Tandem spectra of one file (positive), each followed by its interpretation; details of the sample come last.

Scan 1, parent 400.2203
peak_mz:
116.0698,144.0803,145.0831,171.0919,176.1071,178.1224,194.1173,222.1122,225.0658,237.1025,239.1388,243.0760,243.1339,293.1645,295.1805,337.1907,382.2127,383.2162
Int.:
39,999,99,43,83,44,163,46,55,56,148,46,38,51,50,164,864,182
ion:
-,C10H10N+,-,C11H11N2+,C11H14NO+,C11H16NO+,C11H16NO2+,C12H16NO3+,C13H9N2O2+,C15H13N2O+,C12H19N2O3+,C13H11N2O3+,-,C19H21N2O+,C19H23N2O+,C21H25N2O2+ (CH5NO2 lost),C22H28N3O3+ (H2O lost),-
Interpretation: Likely formula C22H29N3O4 ([M+H]+, ion C22H30N3O4+). Estimated probability 0.89. RT = 363 s

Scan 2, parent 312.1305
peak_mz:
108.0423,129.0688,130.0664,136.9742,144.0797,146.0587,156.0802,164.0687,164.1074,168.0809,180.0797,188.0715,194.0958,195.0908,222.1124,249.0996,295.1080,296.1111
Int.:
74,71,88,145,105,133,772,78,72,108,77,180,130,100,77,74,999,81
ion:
C6H6NO+,C10H9+,-,-,C10H10N+,C9H8NO+,C11H10N+,C9H10NO2+,C10H14NO+,C12H10N+,C13H10N+,C11H10NO2+,C14H12N+,C13H11N2+,-,C16H13N2O+ (CH5NO2 lost),C17H15N2O3+ (NH3 lost),-
Interpretation: The ion is C17H18N3O3+. Estimated probability 0.99. RT = 372 s

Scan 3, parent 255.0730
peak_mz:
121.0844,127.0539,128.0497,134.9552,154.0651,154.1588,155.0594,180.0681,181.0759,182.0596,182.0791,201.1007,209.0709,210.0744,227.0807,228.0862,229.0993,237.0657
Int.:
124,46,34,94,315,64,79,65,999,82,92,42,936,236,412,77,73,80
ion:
-,C10H7+,-,-,C11H8N+,-,C10H7N2+,-,C12H9N2+ (C2H2O3 lost),C12H8NO+ (C2H3NO2 lost),-,-,C13H9N2O+ (CH2O2 lost),-,C13H11N2O2+ (CO lost),-,-,C14H9N2O2+ (H2O lost)
Interpretation: Likely formula C14H10N2O3 ([M+H]+, ion C14H11N2O3+). Estimated probability 0.94. RT = 413 s.
Ranked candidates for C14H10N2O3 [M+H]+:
9H-Pyrido(3,4-b)indole-3-carboxylic acid, 1-acetyl-, CC(=O)c1nc(C(=O)O)cc2c1[nH]c1ccccc12: 15%
O=C(O)c1cc2c([nH]c3ccccc32)c(C=CO)n1 (in silico): 10%
none of these: 75%

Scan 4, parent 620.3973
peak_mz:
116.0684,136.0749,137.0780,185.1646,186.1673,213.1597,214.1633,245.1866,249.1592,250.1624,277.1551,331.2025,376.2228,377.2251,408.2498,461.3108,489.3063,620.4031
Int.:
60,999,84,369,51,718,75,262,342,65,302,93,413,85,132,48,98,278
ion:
-,C8H10NO+,-,C10H21N2O+,-,C11H21N2O2+,-,-,C14H21N2O2+,-,-,-,C20H30N3O4+,-,C21H34N3O5+,-,-,C32H54N5O7+ precursor
Interpretation: Likely formula C32H53N5O7 ([M+H]+, ion C32H54N5O7+). Estimated probability 0.99. RT = 420 s

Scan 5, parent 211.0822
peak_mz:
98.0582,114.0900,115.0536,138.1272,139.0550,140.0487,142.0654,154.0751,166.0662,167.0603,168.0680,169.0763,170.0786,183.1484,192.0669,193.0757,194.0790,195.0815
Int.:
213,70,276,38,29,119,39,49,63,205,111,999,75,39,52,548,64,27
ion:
-,-,C9H7+ (C4H4N2O lost),-,-,C10H6N+ (C3H5NO lost),-,-,-,C11H7N2+ (C2H4O lost),-,C11H9N2+ (C2H2O lost),-,-,-,C13H9N2+ (H2O lost),-,-
Interpretation: Best structure, with high confidence: 1-acetyl beta carboline, CC(=O)c1nccc2c1[nH]c1ccccc12 (C13H10N2O, [M+H]+). Likely class: Harmala alkaloids. Estimated probability 0.92. RT = 440 s.
Ranked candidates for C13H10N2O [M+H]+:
1-acetyl beta carboline, CC(=O)c1nccc2c1[nH]c1ccccc12: 92%
none of these: 8%

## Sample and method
Organism: Photorhabdus or Xenorhabdus
Acquired on: impact
Preparation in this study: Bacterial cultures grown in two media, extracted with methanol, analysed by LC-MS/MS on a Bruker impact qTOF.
Method: Bruker impact qTOF LC-MS/MS
Extract: methanol
Material: bacterial culture extract
Data set: PhotoXeno Thai screen
